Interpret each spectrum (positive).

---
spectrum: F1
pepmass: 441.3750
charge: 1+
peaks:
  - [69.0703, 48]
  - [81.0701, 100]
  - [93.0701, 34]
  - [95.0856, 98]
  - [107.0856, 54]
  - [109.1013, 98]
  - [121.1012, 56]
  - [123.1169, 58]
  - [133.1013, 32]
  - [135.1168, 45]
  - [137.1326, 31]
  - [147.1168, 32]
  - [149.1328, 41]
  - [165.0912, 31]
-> C30H49O2+; most likely C30H48O2 as [M+H]+. No structure assigned. Class: Prenol lipids. Retention 346 s.
Peak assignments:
  69.0703 = C5H9+
  81.0701 = C6H9+
  93.0701 = C7H9+
  95.0856 = C7H11+
  107.0856 = C8H11+
  109.1013 = C8H13+
  123.1169 = C9H15+
  135.1168 = C10H15+
  137.1326 = C10H17+
  147.1168 = C11H15+
  149.1328 = C11H17+
  165.0912 = C10H13O2+
Structure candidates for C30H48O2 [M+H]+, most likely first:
  0.08 allobetulone, CC1(C)CCC23CCC4(C)C(CCC5C6(C)CCC(=O)C(C)(C)C6CCC54C)C2C1OC3
  0.06 Canophyllal, CC1C(=O)CCC2C1(C)CCC1C2(C)CCC2(C)C3CC(C)(C)CCC3(C=O)CCC12C
  0.86 something else

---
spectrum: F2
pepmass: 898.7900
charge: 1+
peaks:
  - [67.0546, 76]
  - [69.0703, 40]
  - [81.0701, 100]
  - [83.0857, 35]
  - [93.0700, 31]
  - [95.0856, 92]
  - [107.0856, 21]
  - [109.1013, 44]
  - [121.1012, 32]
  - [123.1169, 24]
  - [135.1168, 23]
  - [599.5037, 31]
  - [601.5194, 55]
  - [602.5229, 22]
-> Level 3: TG 54:5 | C57H100O6 | [M+NH4]+. Sum composition; the individual chains are not resolved. Retention 347 s.
Peak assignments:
  67.0546 = C5H7+
  69.0703 = C5H9+
  81.0701 = C6H9+
  83.0857 = C6H11+
  93.0700 = C7H9+
  95.0856 = C7H11+
  107.0856 = C8H11+
  109.1013 = C8H13+
  123.1169 = C9H15+
  135.1168 = C10H15+
  599.5037 = C39H67O4+
  601.5194 = C39H69O4+

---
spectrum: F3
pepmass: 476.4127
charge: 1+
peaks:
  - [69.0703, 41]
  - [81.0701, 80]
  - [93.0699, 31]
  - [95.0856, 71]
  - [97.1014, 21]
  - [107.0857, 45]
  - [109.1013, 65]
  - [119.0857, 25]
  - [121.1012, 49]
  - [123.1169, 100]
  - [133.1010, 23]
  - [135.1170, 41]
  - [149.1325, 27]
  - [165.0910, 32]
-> C30H54NO3+; most likely C30H50O3 as [M+NH4]+. No structure assigned. Class: Prenol lipids. Retention 347 s.
Peak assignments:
  69.0703 = C5H9+
  81.0701 = C6H9+
  93.0699 = C7H9+
  95.0856 = C7H11+
  97.1014 = C7H13+
  107.0857 = C8H11+
  109.1013 = C8H13+
  119.0857 = C9H11+
  123.1169 = C9H15+
  135.1170 = C10H15+
  149.1325 = C11H17+
  165.0910 = C10H13O2+

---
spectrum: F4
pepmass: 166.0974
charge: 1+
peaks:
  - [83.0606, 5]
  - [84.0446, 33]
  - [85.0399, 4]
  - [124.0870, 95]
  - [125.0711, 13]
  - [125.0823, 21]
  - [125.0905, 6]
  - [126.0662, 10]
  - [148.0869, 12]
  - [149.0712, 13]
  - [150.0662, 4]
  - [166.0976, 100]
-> The ion is C8H12N3O+. Retention 350 s.
Peak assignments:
  83.0606 = C4H7N2+ (C4H5NO lost)
  84.0446 = C4H6NO+ (C4H6N2 lost)
  85.0399 = C3H5N2O+ (C5H7N lost)
  124.0870 = C6H10N3+ (C2H2O lost)
  125.0711 = C6H9N2O+ (C2H3N lost)
  126.0662 = C5H8N3O+ (C3H4 lost)
  148.0869 = C8H10N3+ (H2O lost)
  149.0712 = C8H9N2O+ (NH3 lost)
  150.0662 = C7H8N3O+ (CH4 lost)
  166.0976 = precursor

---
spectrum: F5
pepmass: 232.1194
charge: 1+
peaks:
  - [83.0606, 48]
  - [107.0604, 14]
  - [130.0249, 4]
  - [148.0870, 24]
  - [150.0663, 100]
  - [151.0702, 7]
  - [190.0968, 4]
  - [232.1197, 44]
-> C11H14N5O+; most likely C11H13N5O as [M+H]+. No structure assigned. Retention 351 s.
Peak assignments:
  83.0606 = C4H7N2+
  107.0604 = C6H7N2+
  148.0870 = C8H10N3+ (C3H4N2O lost)
  150.0663 = C7H8N3O+ (C4H6N2 lost)
  190.0968 = C10H12N3O+ (CH2N2 lost)
  232.1197 = precursor

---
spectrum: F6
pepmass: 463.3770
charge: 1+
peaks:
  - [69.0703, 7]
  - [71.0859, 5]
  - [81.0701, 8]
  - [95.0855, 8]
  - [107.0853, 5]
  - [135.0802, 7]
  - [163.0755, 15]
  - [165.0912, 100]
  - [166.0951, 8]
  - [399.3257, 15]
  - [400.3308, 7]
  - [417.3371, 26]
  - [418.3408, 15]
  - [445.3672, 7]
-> The ion is C29H51O4+. Retention 352 s.
Peak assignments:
  69.0703 = C5H9+
  71.0859 = C5H11+
  81.0701 = C6H9+
  95.0855 = C7H11+
  107.0853 = C8H11+
  135.0802 = C9H11O+
  163.0755 = C10H11O2+
  165.0912 = C10H13O2+
  399.3257 = C27H43O2+ (C2H8O2 lost)
  417.3371 = C27H45O3+ (C2H6O lost)
  445.3672 = C29H49O3+ (H2O lost)

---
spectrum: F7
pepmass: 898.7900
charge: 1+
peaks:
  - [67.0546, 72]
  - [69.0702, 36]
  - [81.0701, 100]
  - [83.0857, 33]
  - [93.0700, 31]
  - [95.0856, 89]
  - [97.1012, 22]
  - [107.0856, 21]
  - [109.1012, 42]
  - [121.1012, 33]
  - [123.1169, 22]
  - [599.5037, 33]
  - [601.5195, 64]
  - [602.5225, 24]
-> Level 3: TG 54:5 | C57H100O6 | [M+NH4]+. Retention 357 s.
Peak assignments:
  67.0546 = C5H7+
  69.0702 = C5H9+
  81.0701 = C6H9+
  83.0857 = C6H11+
  93.0700 = C7H9+
  95.0856 = C7H11+
  97.1012 = C7H13+
  107.0856 = C8H11+
  109.1012 = C8H13+
  123.1169 = C9H15+
  599.5037 = C39H67O4+
  601.5195 = C39H69O4+

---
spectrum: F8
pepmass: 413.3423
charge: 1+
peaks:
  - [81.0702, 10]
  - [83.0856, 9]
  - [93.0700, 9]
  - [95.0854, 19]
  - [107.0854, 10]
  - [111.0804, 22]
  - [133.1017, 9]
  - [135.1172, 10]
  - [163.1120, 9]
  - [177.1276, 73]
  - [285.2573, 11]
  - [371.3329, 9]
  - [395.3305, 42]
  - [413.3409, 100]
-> The ion is C28H45O2+. Retention 360 s.
Peak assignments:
  81.0702 = C6H9+
  83.0856 = C6H11+
  93.0700 = C7H9+
  95.0854 = C7H11+
  107.0854 = C8H11+
  111.0804 = C7H11O+
  135.1172 = C10H15+
  163.1120 = C11H15O+
  177.1276 = C12H17O+
  285.2573 = C21H33+
  371.3329 = C26H43O+ (C2H2O lost)
  395.3305 = C28H43O+ (H2O lost)
  413.3409 = precursor

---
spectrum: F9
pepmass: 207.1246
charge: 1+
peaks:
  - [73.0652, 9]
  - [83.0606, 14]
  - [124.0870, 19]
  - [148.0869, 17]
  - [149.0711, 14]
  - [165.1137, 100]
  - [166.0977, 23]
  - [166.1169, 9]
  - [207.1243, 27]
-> C10H15N4O+; most likely C10H14N4O as [M+H]+. No structure assigned. Retention 360 s.
Peak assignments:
  73.0652 = C4H9O+
  83.0606 = C4H7N2+
  124.0870 = C6H10N3+ (C4H5NO lost)
  148.0869 = C8H10N3+ (C2H5NO lost)
  149.0711 = C8H9N2O+ (C2H6N2 lost)
  165.1137 = C8H13N4+ (C2H2O lost)
  166.0977 = C8H12N3O+ (C2H3N lost)
  207.1243 = precursor

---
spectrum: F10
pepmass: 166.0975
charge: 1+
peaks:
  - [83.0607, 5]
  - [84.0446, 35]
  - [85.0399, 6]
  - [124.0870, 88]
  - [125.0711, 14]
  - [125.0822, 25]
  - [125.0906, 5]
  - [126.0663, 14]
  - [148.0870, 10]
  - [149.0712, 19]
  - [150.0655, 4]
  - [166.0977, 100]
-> The ion is C8H12N3O+. Retention 361 s.
Peak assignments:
  83.0607 = C4H7N2+ (C4H5NO lost)
  84.0446 = C4H6NO+ (C4H6N2 lost)
  85.0399 = C3H5N2O+ (C5H7N lost)
  124.0870 = C6H10N3+ (C2H2O lost)
  125.0711 = C6H9N2O+ (C2H3N lost)
  126.0663 = C5H8N3O+ (C3H4 lost)
  148.0870 = C8H10N3+ (H2O lost)
  149.0712 = C8H9N2O+ (NH3 lost)
  150.0655 = C7H8N3O+ (CH4 lost)
  166.0977 = precursor

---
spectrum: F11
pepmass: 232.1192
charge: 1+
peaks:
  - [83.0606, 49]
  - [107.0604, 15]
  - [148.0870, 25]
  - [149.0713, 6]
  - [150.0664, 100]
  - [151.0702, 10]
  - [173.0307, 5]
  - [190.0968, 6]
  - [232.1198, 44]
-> C11H14N5O+; most likely C11H13N5O as [M+H]+. No structure assigned. Retention 362 s.
Peak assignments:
  83.0606 = C4H7N2+
  107.0604 = C6H7N2+
  148.0870 = C8H10N3+ (C3H4N2O lost)
  149.0713 = C8H9N2O+ (C3H5N3 lost)
  150.0664 = C7H8N3O+ (C4H6N2 lost)
  190.0968 = C10H12N3O+ (CH2N2 lost)
  232.1198 = precursor

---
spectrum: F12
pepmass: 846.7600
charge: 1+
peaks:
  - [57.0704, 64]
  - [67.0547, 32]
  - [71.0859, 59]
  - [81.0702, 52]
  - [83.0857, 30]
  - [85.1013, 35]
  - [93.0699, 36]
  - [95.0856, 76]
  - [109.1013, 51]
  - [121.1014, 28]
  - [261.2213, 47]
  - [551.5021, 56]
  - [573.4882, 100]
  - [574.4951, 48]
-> Ion formula probably C53H100NO6+. Retention 366 s.
Peak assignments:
  57.0704 = C4H9+
  67.0547 = C5H7+
  71.0859 = C5H11+
  81.0702 = C6H9+
  83.0857 = C6H11+
  85.1013 = C6H13+
  93.0699 = C7H9+
  95.0856 = C7H11+
  109.1013 = C8H13+
  261.2213 = C18H29O+
  551.5021 = C35H67O4+
  573.4882 = C37H65O4+
  574.4951 = C37H66O4+•

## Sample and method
Species: Rattus norvegicus
Mass spectrometer: Q Exactive
Sample: material: feces
Dataset: ONR RatStudy
Accession: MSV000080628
